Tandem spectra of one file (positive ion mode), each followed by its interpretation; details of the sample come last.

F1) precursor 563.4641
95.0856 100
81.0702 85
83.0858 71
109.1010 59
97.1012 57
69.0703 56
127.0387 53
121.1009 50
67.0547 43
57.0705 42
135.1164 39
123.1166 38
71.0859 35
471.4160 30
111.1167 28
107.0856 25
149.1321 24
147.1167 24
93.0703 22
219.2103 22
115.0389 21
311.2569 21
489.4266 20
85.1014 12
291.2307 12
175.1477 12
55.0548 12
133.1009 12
Tentative composition C35H63O5+. Confidence 0.79. It comes off at 1535 s.
Peaks:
- m/z 55.0548 C4H7+
- m/z 57.0705 C4H9+
- m/z 67.0547 C5H7+
- m/z 69.0703 C5H9+
- m/z 71.0859 C5H11+
- m/z 81.0702 C6H9+
- m/z 83.0858 C6H11+
- m/z 85.1014 C6H13+
- m/z 93.0703 C7H9+
- m/z 95.0856 C7H11+
- m/z 97.1012 C7H13+
- m/z 107.0856 C8H11+
- m/z 109.1010 C8H13+
- m/z 111.1167 C8H15+
- m/z 115.0389 C5H7O3+
- m/z 121.1009 C9H13+
- m/z 123.1166 C9H15+
- m/z 127.0387 C6H7O3+
- m/z 133.1009 C10H13+
- m/z 135.1164 C10H15+
- m/z 147.1167 C11H15+
- m/z 149.1321 C11H17+
- m/z 175.1477 C13H19+
- m/z 219.2103 C16H27+
- m/z 291.2307 C19H31O2+
- m/z 311.2569 C19H35O3+

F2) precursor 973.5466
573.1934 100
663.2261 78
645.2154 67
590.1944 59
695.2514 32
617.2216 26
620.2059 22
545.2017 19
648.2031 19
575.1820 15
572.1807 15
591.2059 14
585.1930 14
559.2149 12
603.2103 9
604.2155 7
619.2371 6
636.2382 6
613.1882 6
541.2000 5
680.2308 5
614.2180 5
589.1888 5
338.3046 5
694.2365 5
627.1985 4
Unassigned. It comes off at 1544 s.

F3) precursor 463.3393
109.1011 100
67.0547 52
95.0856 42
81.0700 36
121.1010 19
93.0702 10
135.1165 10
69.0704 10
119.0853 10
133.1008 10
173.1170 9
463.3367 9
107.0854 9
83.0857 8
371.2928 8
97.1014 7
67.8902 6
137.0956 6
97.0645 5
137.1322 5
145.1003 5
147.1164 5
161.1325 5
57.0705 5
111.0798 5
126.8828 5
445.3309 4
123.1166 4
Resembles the [M+H-H2O]+ spectrum of 2-[(E)-11-hydroxy-6-(hydroxymethyl)-2,4,8,10-tetramethyldodec-2-enylidene]-4-methylpentanedioic acid (CC(=CC(C)CC(CO)CC(C)CC(C)C(C)O)C=C(CC(C)C(=O)O)C(=O)O, m/z 395.2792); the precursor differs by +C5H8. (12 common, 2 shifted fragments) Ion formula C28H47O5+. The scaffold is a hypothesis. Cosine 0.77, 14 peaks. It comes off at 1552 s.
Peaks:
- m/z 67.0547 C5H7+
- m/z 69.0704 C5H9+
- m/z 81.0700 C6H9+
- m/z 83.0857 C6H11+
- m/z 93.0702 C7H9+
- m/z 95.0856 C7H11+
- m/z 107.0854 C8H11+
- m/z 109.1011 C8H13+
- m/z 119.0853 C9H11+
- m/z 121.1010 C9H13+
- m/z 123.1166 C9H15+
- m/z 133.1008 C10H13+
- m/z 135.1165 C10H15+
- m/z 137.1322 C10H17+
- m/z 147.1164 C11H15+
- m/z 161.1325 C12H17+
- m/z 463.3367 C28H47O5+ precursor

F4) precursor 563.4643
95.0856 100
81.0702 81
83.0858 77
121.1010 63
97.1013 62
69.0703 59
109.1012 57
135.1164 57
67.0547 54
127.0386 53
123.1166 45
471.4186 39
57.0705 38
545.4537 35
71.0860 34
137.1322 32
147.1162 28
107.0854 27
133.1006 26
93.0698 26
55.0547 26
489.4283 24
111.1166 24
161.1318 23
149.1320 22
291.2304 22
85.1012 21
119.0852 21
Tentative composition C35H63O5+. Confidence 0.79. It comes off at 1556 s.
Peaks:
- m/z 55.0547 C4H7+
- m/z 57.0705 C4H9+
- m/z 67.0547 C5H7+
- m/z 69.0703 C5H9+
- m/z 71.0860 C5H11+
- m/z 81.0702 C6H9+
- m/z 83.0858 C6H11+
- m/z 85.1012 C6H13+
- m/z 93.0698 C7H9+
- m/z 95.0856 C7H11+
- m/z 97.1013 C7H13+
- m/z 107.0854 C8H11+
- m/z 109.1012 C8H13+
- m/z 111.1166 C8H15+
- m/z 119.0852 C9H11+
- m/z 121.1010 C9H13+
- m/z 123.1166 C9H15+
- m/z 127.0386 C6H7O3+
- m/z 133.1006 C10H13+
- m/z 135.1164 C10H15+
- m/z 137.1322 C10H17+
- m/z 147.1162 C11H15+
- m/z 149.1320 C11H17+
- m/z 161.1318 C12H17+
- m/z 291.2304 C19H31O2+
- m/z 471.4186 C32H55O2+ (C3H8O3 lost)
- m/z 489.4283 C32H57O3+ (C3H6O2 lost)
- m/z 545.4537 C35H61O4+ (H2O lost)

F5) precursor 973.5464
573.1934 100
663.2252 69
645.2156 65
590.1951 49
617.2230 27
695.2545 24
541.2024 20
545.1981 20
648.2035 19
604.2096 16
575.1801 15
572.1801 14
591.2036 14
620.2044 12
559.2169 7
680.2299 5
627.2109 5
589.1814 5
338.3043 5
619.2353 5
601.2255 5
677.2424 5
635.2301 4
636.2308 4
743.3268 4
Unassigned. It comes off at 1557 s.

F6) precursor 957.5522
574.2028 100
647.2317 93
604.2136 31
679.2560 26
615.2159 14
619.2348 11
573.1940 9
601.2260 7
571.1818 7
No confident match or formula. It comes off at 1574 s.

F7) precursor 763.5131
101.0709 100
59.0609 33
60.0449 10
Not annotated. It comes off at 1599 s.

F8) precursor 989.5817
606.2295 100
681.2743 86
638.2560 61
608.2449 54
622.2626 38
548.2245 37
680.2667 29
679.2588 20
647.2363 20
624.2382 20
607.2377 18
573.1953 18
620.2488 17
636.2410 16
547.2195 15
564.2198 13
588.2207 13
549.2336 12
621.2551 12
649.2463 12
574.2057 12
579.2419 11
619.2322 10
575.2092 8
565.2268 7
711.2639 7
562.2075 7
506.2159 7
No annotation. It comes off at 1600 s.

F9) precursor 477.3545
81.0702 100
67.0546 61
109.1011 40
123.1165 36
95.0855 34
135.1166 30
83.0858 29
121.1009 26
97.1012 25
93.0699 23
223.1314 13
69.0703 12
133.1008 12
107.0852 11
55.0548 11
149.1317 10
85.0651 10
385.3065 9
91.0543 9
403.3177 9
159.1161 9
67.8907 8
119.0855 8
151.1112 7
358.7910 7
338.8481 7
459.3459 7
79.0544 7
Precursor ion composition C29H49O5+; no structure assigned. It comes off at 1601 s.
Peaks:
- m/z 55.0548 C4H7+
- m/z 67.0546 C5H7+
- m/z 69.0703 C5H9+
- m/z 79.0544 C6H7+
- m/z 81.0702 C6H9+
- m/z 83.0858 C6H11+
- m/z 85.0651 C5H9O+
- m/z 91.0543 C7H7+
- m/z 93.0699 C7H9+
- m/z 95.0855 C7H11+
- m/z 97.1012 C7H13+
- m/z 107.0852 C8H11+
- m/z 109.1011 C8H13+
- m/z 119.0855 C9H11+
- m/z 121.1009 C9H13+
- m/z 123.1165 C9H15+
- m/z 133.1008 C10H13+
- m/z 135.1166 C10H15+
- m/z 149.1317 C11H17+
- m/z 151.1112 C10H15O+
- m/z 159.1161 C12H15+
- m/z 459.3459 C29H47O4+ (H2O lost)

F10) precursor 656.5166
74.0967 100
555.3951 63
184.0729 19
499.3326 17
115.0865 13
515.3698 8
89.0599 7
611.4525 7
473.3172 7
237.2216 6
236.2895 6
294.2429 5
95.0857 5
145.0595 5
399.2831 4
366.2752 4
The ion is C36H70N3O7+. Another ion of the same compound would help confirm this. Confidence 0.91. It comes off at 1602 s.
Peaks:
- m/z 74.0967 C4H12N+
- m/z 95.0857 C7H11+
- m/z 115.0865 C5H11N2O+
- m/z 184.0729 C9H12O4+•
- m/z 237.2216 C16H29O+
- m/z 294.2429 C18H32NO2+
- m/z 366.2752 C20H36N3O3+
- m/z 515.3698 C27H51N2O7+

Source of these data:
Species: Loktanella acticola
Instrument: Q Exactive Plus
Preparation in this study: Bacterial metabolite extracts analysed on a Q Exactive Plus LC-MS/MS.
Setting: Wadden Sea isolate
Material: bacterial metabolite extract
Project: microbeMASST submission MPI Bremen
Tags: Bacteria, Metabolite extract
